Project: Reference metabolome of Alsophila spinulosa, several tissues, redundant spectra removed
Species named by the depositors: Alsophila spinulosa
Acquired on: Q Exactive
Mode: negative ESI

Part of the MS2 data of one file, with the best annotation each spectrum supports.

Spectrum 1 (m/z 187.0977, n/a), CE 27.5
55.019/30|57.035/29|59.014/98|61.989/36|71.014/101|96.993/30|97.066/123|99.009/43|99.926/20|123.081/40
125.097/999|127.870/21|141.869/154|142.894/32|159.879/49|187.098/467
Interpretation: Ion C9H15O4-, likely [M-H]- of C9H16O4; structure open.
Peak formulas, by exact mass: m/z 59.014 C2H3O2-; m/z 71.014 C3H3O2-; m/z 97.066 C6H9O- (loss of C3H6O3); m/z 99.009 C4H3O3- (loss of C5H12O); m/z 123.081 C8H11O- (loss of CH2O2 + H2O); m/z 125.097 C8H13O- (loss of CH2O3); m/z 187.098 C9H15O4- precursor
Candidates for C9H16O4 [M-H]-, with the chance of each: Azelaic acid, O=C(O)CCCCCCCC(=O)O (0.29); not listed (0.71)

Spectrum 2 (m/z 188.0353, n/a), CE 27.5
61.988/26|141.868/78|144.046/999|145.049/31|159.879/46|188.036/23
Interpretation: Ion C10H6NO3-, likely [M-H]- of C10H7NO3; structure open.
Peak formulas, by exact mass: m/z 144.046 C9H6NO- (loss of CO2); m/z 188.036 C10H6NO3- precursor
Candidates for C10H7NO3 [M-H]-, with the chance of each: Kynurenic acid, O=C(O)c1cc(=O)c2ccccc2[nH]1 (0.36); 4-oxo-1H-quinoline-3-carboxylic acid, O=C(O)c1cnc2ccccc2c1O (0.04); not listed (0.60)

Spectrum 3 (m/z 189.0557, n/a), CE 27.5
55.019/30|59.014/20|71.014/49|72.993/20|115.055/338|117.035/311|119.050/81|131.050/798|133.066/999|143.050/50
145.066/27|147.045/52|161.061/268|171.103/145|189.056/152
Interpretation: Ion C11H9O3-, likely [M-H]- of C11H10O3; structure open.
Peak formulas, by exact mass: m/z 71.014 C3H3O2-; m/z 115.055 C9H7- (loss of C2H2O3); m/z 117.035 C8H5O- (loss of C3H4O2); m/z 119.050 C8H7O- (loss of C3H2O2); m/z 131.050 C9H7O- (loss of C2H2O2); m/z 133.066 C9H9O- (loss of C2O2); m/z 143.050 C10H7O- (loss of CH2O2); m/z 147.045 C9H7O2- (loss of C2H2O); m/z 161.061 C10H9O2- (loss of CO); m/z 189.056 C11H9O3- precursor

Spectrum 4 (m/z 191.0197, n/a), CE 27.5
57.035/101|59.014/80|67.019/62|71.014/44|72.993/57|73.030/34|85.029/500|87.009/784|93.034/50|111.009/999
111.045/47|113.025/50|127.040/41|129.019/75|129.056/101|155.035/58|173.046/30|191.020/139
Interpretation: Level 2: Citric acid | C6H8O7 | [M-H]- | O=C(O)CC(O)(CC(=O)O)C(=O)O. Belongs to Carboxylic acids and derivatives.
Peak formulas, by exact mass: m/z 57.035 C3H5O-; m/z 59.014 C2H3O2- acetate or sugar cross-ring ion; m/z 67.019 C4H3O-; m/z 85.029 C4H5O2-; m/z 87.009 C3H3O3-; m/z 111.009 C5H3O3- (loss of CH4O4); m/z 129.019 C5H5O4- (loss of CH2O3); m/z 191.020 C6H7O7- precursor

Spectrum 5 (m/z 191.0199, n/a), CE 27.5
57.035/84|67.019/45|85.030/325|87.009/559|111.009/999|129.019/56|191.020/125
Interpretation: [M-H]-, C6H8O7, O=C(O)CC(O)(CC(=O)O)C(=O)O, Citric acid [level 2]. Compound class: Organic acids and derivatives > Carboxylic acids and derivatives.
Peak formulas, by exact mass: m/z 57.035 C3H5O-; m/z 67.019 C4H3O-; m/z 85.030 C4H5O2-; m/z 87.009 C3H3O3-; m/z 111.009 C5H3O3- (loss of CH4O4); m/z 129.019 C5H5O4- (loss of CH2O3); m/z 191.020 C6H7O7- precursor

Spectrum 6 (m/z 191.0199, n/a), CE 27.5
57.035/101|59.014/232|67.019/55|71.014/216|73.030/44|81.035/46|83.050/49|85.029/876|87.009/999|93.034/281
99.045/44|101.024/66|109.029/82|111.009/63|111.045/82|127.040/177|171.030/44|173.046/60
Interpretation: Ion C6H7O7-, likely [M-H]- of C6H8O7; structure open.
Peak formulas, by exact mass: m/z 57.035 C3H5O-; m/z 59.014 C2H3O2-; m/z 67.019 C4H3O-; m/z 71.014 C3H3O2-; m/z 73.030 C3H5O2-; m/z 85.029 C4H5O2-; m/z 87.009 C3H3O3-; m/z 101.024 C4H5O3- (loss of C2H2O4); m/z 111.009 C5H3O3- (loss of CH4O4)
Candidates for C6H8O7 [M-H]-, with the chance of each: Citric acid, O=C(O)CC(O)(CC(=O)O)C(=O)O (0.21); galactaro-1,5-lactone, O=C1OC(C(=O)O)C(O)C(O)C1O (0.21); Glucaro-1,4-lactone, O=C1OC(C(O)C(=O)O)C(O)C1O (0.18); 2,3,4,5-tetrahydroxy-6-oxohex-2-enoic acid, O=CC(O)C(O)C(O)=C(O)C(=O)O (0.07); not listed (0.33)

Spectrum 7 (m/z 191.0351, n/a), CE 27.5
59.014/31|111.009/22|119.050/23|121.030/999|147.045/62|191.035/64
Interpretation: Ion C10H7O4-, likely [M-H]- of C10H8O4; structure open.
Peak formulas, by exact mass: m/z 121.030 C7H5O2- (loss of C3H2O2); m/z 147.045 C9H7O2- (loss of CO2); m/z 191.035 C10H7O4- precursor

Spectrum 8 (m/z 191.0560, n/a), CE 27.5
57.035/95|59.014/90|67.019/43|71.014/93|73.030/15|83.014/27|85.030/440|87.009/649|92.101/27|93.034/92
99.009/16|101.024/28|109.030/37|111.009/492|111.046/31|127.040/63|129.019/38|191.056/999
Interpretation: Tentative: Quinic acid (C7H12O6, [M-H]-), C1(O)CC(O)(C(=O)O)CC(O)C1O, or a close isomer. (Organic oxygen compounds / Organooxygen compounds).
Peak formulas, by exact mass: m/z 57.035 C3H5O-; m/z 59.014 C2H3O2-; m/z 67.019 C4H3O-; m/z 71.014 C3H3O2-; m/z 73.030 C3H5O2-; m/z 85.030 C4H5O2-; m/z 87.009 C3H3O3-; m/z 93.034 C6H5O- (loss of CH6O5); m/z 101.024 C4H5O3- (loss of C3H6O3); m/z 109.030 C6H5O2- (loss of CH6O4); m/z 111.046 C6H7O2- (loss of CH4O4); m/z 127.040 C6H7O3- (loss of CH2O2 + H2O); m/z 191.056 C7H11O6- precursor

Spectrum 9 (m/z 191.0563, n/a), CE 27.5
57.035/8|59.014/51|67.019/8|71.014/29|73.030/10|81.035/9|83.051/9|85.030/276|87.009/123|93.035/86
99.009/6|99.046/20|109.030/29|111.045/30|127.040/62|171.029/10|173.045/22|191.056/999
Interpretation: [M-H]- of Quinic acid (C7H12O6); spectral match. O=C(O)C1(O)CC(O)C(O)C(O)C1. Compound class: Organooxygen compounds.
Peak formulas, by exact mass: m/z 57.035 C3H5O-; m/z 59.014 C2H3O2- acetate or sugar cross-ring ion; m/z 67.019 C4H3O-; m/z 71.014 C3H3O2-; m/z 73.030 C3H5O2-; m/z 81.035 C5H5O-; m/z 83.051 C5H7O-; m/z 85.030 C4H5O2-; m/z 87.009 C3H3O3-; m/z 93.035 C6H5O- (loss of CH6O5); m/z 99.046 C5H7O2- (loss of C2H4O4); m/z 109.030 C6H5O2- (loss of CH6O4); m/z 111.045 C6H7O2- (loss of CH4O4); m/z 127.040 C6H7O3- (loss of CH2O2 + H2O); m/z 173.045 C7H9O5- (loss of H2O); m/z 191.056 C7H11O6- precursor

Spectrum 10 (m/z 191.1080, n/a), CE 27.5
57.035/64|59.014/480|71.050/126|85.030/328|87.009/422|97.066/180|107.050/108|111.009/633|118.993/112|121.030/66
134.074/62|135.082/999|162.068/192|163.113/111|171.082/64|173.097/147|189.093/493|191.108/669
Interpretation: Ion formula C12H15O2-; adduct and structure open.
Peak formulas, by exact mass: m/z 57.035 C3H5O-; m/z 59.014 C2H3O2-; m/z 71.050 C4H7O-; m/z 85.030 C4H5O2-; m/z 97.066 C6H9O- (loss of C6H6O); m/z 107.050 C7H7O- (loss of C5H8O); m/z 121.030 C7H5O2- (loss of C5H10); m/z 135.082 C9H11O- (loss of C3H4O); m/z 162.068 C10H10O2-•; m/z 163.113 C11H15O- (loss of CO); m/z 173.097 C12H13O- (loss of H2O); m/z 191.108 C12H15O2- precursor

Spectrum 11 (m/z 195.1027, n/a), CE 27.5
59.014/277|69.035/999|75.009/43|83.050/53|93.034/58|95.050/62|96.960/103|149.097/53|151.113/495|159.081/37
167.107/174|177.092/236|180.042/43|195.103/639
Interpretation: Ion formula C11H15O3-; adduct and structure open. Class: Fatty Acyls.
Peak formulas, by exact mass: m/z 59.014 C2H3O2-; m/z 69.035 C4H5O-; m/z 75.009 C2H3O3-; m/z 83.050 C5H7O-; m/z 93.034 C6H5O-; m/z 95.050 C6H7O-; m/z 149.097 C10H13O- (loss of CH2O2); m/z 151.113 C10H15O- (loss of CO2); m/z 167.107 C10H15O2- (loss of CO); m/z 177.092 C11H13O2- (loss of H2O); m/z 195.103 C11H15O3- precursor

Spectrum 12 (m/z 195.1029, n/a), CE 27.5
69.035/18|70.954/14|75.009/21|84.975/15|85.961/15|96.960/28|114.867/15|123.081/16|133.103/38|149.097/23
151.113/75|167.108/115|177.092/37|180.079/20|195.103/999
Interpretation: Ion formula C11H15O3-; adduct and structure open.
Peak formulas, by exact mass: m/z 69.035 C4H5O-; m/z 75.009 C2H3O3-; m/z 123.081 C8H11O- (loss of C3H4O2); m/z 133.103 C10H13- (loss of CH2O3); m/z 149.097 C10H13O- (loss of CH2O2); m/z 151.113 C10H15O- (loss of CO2); m/z 167.108 C10H15O2- (loss of CO); m/z 177.092 C11H13O2- (loss of H2O); m/z 180.079 C10H12O3-•; m/z 195.103 C11H15O3- precursor

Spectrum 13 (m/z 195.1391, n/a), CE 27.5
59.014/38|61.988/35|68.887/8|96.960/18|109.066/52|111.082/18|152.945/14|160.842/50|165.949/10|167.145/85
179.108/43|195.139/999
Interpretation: Ion formula C12H19O2-; adduct and structure open.
Peak formulas, by exact mass: m/z 59.014 C2H3O2-; m/z 109.066 C7H9O- (loss of C5H10O); m/z 111.082 C7H11O- (loss of C5H8O); m/z 167.145 C11H19O- (loss of CO); m/z 179.108 C11H15O2- (loss of CH4); m/z 195.139 C12H19O2- precursor

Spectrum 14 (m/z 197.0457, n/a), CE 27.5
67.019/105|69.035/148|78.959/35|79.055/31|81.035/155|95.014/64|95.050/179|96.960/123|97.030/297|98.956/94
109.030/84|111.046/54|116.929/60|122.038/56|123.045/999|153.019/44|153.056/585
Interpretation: Ion C9H9O5-, likely [M-H]- of C9H10O5; structure open.
Peak formulas, by exact mass: m/z 67.019 C4H3O-; m/z 69.035 C4H5O-; m/z 81.035 C5H5O-; m/z 95.014 C5H3O2-; m/z 95.050 C6H7O-; m/z 97.030 C5H5O2-; m/z 109.030 C6H5O2- (loss of C3H4O3); m/z 111.046 C6H7O2- (loss of C3H2O3); m/z 123.045 C7H7O2- (loss of C2H2O3); m/z 153.019 C7H5O4- (loss of C2H4O); m/z 153.056 C8H9O3- (loss of CO2)

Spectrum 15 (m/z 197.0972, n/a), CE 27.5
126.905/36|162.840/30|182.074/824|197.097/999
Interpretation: Ion C14H13O-, likely [M-H]- of C14H14O; structure open.
Peak formulas, by exact mass: m/z 182.074 C13H10O-•; m/z 197.097 C14H13O- precursor

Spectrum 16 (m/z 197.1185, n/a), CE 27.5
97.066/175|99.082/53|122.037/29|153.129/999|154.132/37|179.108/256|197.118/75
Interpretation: Ion formula C11H17O3-; adduct and structure open.
Peak formulas, by exact mass: m/z 97.066 C6H9O-; m/z 99.082 C6H11O- (loss of C5H6O2); m/z 153.129 C10H17O- (loss of CO2); m/z 179.108 C11H15O2- (loss of H2O); m/z 197.118 C11H17O3- precursor

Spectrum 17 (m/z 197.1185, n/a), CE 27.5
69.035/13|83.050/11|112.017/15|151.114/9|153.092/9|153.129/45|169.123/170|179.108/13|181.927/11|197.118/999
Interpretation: Ion formula C11H17O3-; adduct and structure open.
Peak formulas, by exact mass: m/z 69.035 C4H5O-; m/z 83.050 C5H7O-; m/z 153.092 C9H13O2- (loss of C2H4O); m/z 153.129 C10H17O- (loss of CO2); m/z 169.123 C10H17O2- (loss of CO); m/z 179.108 C11H15O2- (loss of H2O); m/z 197.118 C11H17O3- precursor

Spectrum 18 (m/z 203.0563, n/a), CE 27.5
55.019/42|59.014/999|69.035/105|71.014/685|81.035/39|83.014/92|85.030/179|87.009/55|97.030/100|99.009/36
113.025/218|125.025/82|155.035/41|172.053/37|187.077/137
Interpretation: Ion formula C8H11O6-; adduct and structure open.
Peak formulas, by exact mass: m/z 55.019 C3H3O-; m/z 59.014 C2H3O2-; m/z 69.035 C4H5O-; m/z 71.014 C3H3O2-; m/z 83.014 C4H3O2-; m/z 85.030 C4H5O2-; m/z 87.009 C3H3O3-; m/z 97.030 C5H5O2-; m/z 113.025 C5H5O3- (loss of C3H6O3); m/z 125.025 C6H5O3- (loss of C2H6O3); m/z 155.035 C7H7O4- (loss of CH4O2)
Candidates for C8H12O6 [M-H]-, with the chance of each: CC(=O)OC1C2OCC(O2)C(O)C1O (0.10); CC(=O)OC1C(O)C2COC(O2)C1O (0.10); not listed (0.80)

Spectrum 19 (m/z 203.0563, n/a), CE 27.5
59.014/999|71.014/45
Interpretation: Ion formula C8H11O6-; adduct and structure open.
Peak formulas, by exact mass: m/z 59.014 C2H3O2-; m/z 71.014 C3H3O2-
Candidates for C8H12O6 [M-H]-, with the chance of each: CC(=O)OC1C2OCC(O2)C(O)C1O (0.10); CC(=O)OC1C(O)C2COC(O2)C1O (0.10); not listed (0.80)

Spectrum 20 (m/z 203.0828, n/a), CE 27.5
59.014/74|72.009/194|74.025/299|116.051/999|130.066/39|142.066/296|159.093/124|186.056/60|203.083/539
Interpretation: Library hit: Tryptophan; C11H12N2O2; [M-H]-; NC(Cc1c[nH]c2ccccc12)C(=O)O. Belongs to Organoheterocyclic compounds > Indoles and derivatives.
Peak formulas, by exact mass: m/z 72.009 C2H2NO2-; m/z 74.025 C2H4NO2- glycinate; m/z 116.051 C8H6N- (piece *c1c[nH]c2ccccc12); m/z 130.066 C9H8N- (piece *Cc1c[nH]c2ccccc12); m/z 142.066 C10H8N- (loss of CH3NO2); m/z 159.093 C10H11N2- (loss of CO2); m/z 186.056 C11H8NO2- (loss of NH3); m/z 203.083 C11H11N2O2- precursor

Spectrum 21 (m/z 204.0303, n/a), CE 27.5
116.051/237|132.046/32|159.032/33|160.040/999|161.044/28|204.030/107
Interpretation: Ion C10H6NO4-, likely [M-H]- of C10H7NO4; structure open. Class: Quinolines and derivatives.
Peak formulas, by exact mass: m/z 116.051 C8H6N- (loss of C2O4); m/z 160.040 C9H6NO2- (loss of CO2); m/z 204.030 C10H6NO4- precursor

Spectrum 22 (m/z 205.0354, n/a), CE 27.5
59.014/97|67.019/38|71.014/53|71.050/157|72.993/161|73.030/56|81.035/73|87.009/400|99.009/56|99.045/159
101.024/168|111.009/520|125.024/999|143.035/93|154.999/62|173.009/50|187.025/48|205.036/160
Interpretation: Ion C7H9O7-, likely [M-H]- of C7H10O7; structure open.
Peak formulas, by exact mass: m/z 59.014 C2H3O2-; m/z 71.014 C3H3O2-; m/z 71.050 C4H7O-; m/z 72.993 C2HO3-; m/z 73.030 C3H5O2-; m/z 81.035 C5H5O-; m/z 87.009 C3H3O3-; m/z 99.009 C4H3O3-; m/z 99.045 C5H7O2-; m/z 101.024 C4H5O3-; m/z 111.009 C5H3O3- (loss of C2H6O4); m/z 125.024 C6H5O3- (loss of CH4O4); m/z 143.035 C6H7O4- (loss of CH2O3); m/z 173.009 C6H5O6- (loss of CH4O); m/z 187.025 C7H7O6- (loss of H2O); m/z 205.036 C7H9O7- precursor
Candidates for C7H10O7 [M-H]-, with the chance of each: Homocitric acid, O=C(O)CCC(O)(CC(=O)O)C(=O)O (0.27); 3-(carboxymethyl)-3-hydroxypentanedioic acid, O=C(O)CC(O)(CC(=O)O)CC(=O)O (0.07); 2-methylisocitrate, CC(O)(C(=O)O)C(CC(=O)O)C(=O)O (0.06); 3-Hydroxy-3-(methoxycarbonyl)pentanedioic acid, COC(=O)C(O)(CC(=O)O)CC(=O)O (0.04); 2-hydroxy-2-(2-methoxy-2-oxoethyl)butanedioic acid, COC(=O)CC(O)(CC(=O)O)C(=O)O (0.04); not listed (0.52)

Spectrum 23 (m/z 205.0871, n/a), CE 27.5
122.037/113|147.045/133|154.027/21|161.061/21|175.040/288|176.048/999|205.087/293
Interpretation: Ion C12H13O3-, likely [M-H]- of C12H14O3; structure open.
Peak formulas, by exact mass: m/z 122.037 C7H6O2-•; m/z 147.045 C9H7O2- (loss of C3H6O); m/z 175.040 C10H7O3- (loss of C2H6); m/z 176.048 C10H8O3-•; m/z 205.087 C12H13O3- precursor

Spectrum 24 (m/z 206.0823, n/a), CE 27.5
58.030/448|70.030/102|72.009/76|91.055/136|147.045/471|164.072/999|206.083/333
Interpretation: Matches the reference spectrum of N-acetylphenylalanine. Formula C11H13NO3, ion [M-H]-, structure CC(=O)NC(Cc1ccccc1)C(=O)O. Compound class: Organic acids and derivatives > Carboxylic acids and derivatives.
Peak formulas, by exact mass: m/z 58.030 C2H4NO-; m/z 70.030 C3H4NO-; m/z 72.009 C2H2NO2-; m/z 91.055 C7H7- (piece *Cc1ccccc1); m/z 147.045 C9H7O2- (piece *C(Cc1ccccc1)C(=O)O); m/z 164.072 C9H10NO2- (loss of C2H2O); m/z 206.083 C11H12NO3- precursor

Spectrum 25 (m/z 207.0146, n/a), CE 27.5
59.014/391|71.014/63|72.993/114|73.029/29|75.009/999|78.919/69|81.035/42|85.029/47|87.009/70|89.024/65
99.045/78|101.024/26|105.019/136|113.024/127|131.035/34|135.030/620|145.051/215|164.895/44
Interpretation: Ion C6H7O8-, likely [M-H]- of C6H8O8; structure open.
Peak formulas, by exact mass: m/z 59.014 C2H3O2-; m/z 71.014 C3H3O2-; m/z 72.993 C2HO3-; m/z 75.009 C2H3O3-; m/z 85.029 C4H5O2-; m/z 87.009 C3H3O3-; m/z 89.024 C3H5O3-; m/z 105.019 C3H5O4-; m/z 135.030 C4H7O5- (loss of C2O3)
Candidates for C6H8O8 [M-H]-, with the chance of each: 3,4-dihydroxy-2-oxalooxybutanoic acid, O=C(O)C(=O)OC(C(=O)O)C(O)CO (0.37); 2,3-dihydroxy-4-oxalooxybutanoic acid, O=C(O)C(=O)OCC(O)C(O)C(=O)O (in silico) (0.07); 2,4-dihydroxy-3-oxalooxybutanoic acid, O=C(O)C(=O)OC(CO)C(O)C(=O)O (in silico) (0.03); not listed (0.53)

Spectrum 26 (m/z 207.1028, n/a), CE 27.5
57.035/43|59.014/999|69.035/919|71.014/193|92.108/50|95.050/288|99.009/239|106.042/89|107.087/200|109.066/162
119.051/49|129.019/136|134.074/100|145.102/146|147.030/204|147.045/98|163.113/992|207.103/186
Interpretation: Ion formula C12H15O3-; adduct and structure open.
Peak formulas, by exact mass: m/z 57.035 C3H5O-; m/z 59.014 C2H3O2-; m/z 69.035 C4H5O-; m/z 71.014 C3H3O2-; m/z 95.050 C6H7O-; m/z 99.009 C4H3O3-; m/z 107.087 C8H11-; m/z 109.066 C7H9O- (loss of C5H6O2); m/z 119.051 C8H7O- (loss of C4H8O2); m/z 134.074 C9H10O-•; m/z 145.102 C11H13- (loss of CH2O3); m/z 147.045 C9H7O2- (loss of C3H8O); m/z 163.113 C11H15O- (loss of CO2); m/z 207.103 C12H15O3- precursor

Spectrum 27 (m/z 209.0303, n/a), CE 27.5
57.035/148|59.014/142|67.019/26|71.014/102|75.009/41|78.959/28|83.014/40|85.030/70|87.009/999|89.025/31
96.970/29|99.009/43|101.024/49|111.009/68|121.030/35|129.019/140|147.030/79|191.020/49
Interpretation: Ion C6H9O8-, likely [M-H]- of C6H10O8; structure open.
Peak formulas, by exact mass: m/z 57.035 C3H5O-; m/z 59.014 C2H3O2-; m/z 71.014 C3H3O2-; m/z 75.009 C2H3O3-; m/z 83.014 C4H3O2-; m/z 85.030 C4H5O2-; m/z 87.009 C3H3O3-; m/z 99.009 C4H3O3-; m/z 101.024 C4H5O3-; m/z 111.009 C5H3O3- (loss of CH6O5); m/z 129.019 C5H5O4- (loss of CH4O4); m/z 147.030 C5H7O5- (loss of CH2O3); m/z 191.020 C6H7O7- (loss of H2O)
Candidates for C6H10O8 [M-H]-, with the chance of each: 2-hydroxy-2-(1,2,3-trihydroxypropyl)propanedioic acid, O=C(O)C(O)(C(=O)O)C(O)C(O)CO (0.08); O=C(O)C(=O)C(O)C(O)C(O)C(O)O (in silico) (0.05); not listed (0.87)

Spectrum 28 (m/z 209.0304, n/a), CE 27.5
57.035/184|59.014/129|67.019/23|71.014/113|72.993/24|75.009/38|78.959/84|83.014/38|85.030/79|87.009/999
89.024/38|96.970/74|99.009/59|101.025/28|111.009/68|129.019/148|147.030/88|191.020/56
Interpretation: Ion C6H9O8-, likely [M-H]- of C6H10O8; structure open.
Peak formulas, by exact mass: m/z 57.035 C3H5O-; m/z 59.014 C2H3O2-; m/z 71.014 C3H3O2-; m/z 85.030 C4H5O2-; m/z 87.009 C3H3O3-; m/z 99.009 C4H3O3-; m/z 111.009 C5H3O3- (loss of CH6O5); m/z 129.019 C5H5O4- (loss of CH4O4); m/z 147.030 C5H7O5- (loss of CH2O3); m/z 191.020 C6H7O7- (loss of H2O)
Candidates for C6H10O8 [M-H]-, with the chance of each: 2-hydroxy-2-(1,2,3-trihydroxypropyl)propanedioic acid, O=C(O)C(O)(C(=O)O)C(O)C(O)CO (0.08); O=C(O)C(=O)C(O)C(O)C(O)C(O)O (in silico) (0.05); not listed (0.87)

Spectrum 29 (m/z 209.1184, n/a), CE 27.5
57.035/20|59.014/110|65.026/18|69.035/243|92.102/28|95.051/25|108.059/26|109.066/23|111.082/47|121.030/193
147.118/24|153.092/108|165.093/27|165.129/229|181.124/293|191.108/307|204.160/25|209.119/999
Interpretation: Ion formula C12H17O3-; adduct and structure open.
Peak formulas, by exact mass: m/z 57.035 C3H5O-; m/z 59.014 C2H3O2-; m/z 69.035 C4H5O-; m/z 95.051 C6H7O-; m/z 109.066 C7H9O-; m/z 111.082 C7H11O- (loss of C5H6O2); m/z 121.030 C7H5O2- (loss of C5H12O); m/z 147.118 C11H15- (loss of CH2O3); m/z 153.092 C9H13O2- (loss of C3H4O); m/z 165.093 C10H13O2- (loss of C2H4O); m/z 165.129 C11H17O- (loss of CO2); m/z 181.124 C11H17O2- (loss of CO); m/z 191.108 C12H15O2- (loss of H2O); m/z 209.119 C12H17O3- precursor
